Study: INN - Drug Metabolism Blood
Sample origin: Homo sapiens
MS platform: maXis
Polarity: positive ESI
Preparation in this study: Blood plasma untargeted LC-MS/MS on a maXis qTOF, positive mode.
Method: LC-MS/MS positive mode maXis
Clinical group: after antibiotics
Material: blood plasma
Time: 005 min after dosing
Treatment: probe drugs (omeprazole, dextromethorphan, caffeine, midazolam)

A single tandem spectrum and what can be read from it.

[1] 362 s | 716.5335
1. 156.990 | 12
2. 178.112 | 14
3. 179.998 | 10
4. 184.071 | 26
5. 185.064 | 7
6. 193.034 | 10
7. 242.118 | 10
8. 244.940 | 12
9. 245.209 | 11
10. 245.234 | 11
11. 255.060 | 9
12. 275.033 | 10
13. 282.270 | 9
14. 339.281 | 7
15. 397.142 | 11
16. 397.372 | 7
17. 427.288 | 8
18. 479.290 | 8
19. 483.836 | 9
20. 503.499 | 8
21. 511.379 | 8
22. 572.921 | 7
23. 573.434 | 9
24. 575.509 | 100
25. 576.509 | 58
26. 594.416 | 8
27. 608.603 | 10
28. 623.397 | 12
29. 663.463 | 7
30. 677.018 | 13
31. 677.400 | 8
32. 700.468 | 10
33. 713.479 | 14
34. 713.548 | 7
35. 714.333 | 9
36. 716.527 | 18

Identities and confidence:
1 (716.5335): No confident match or formula.
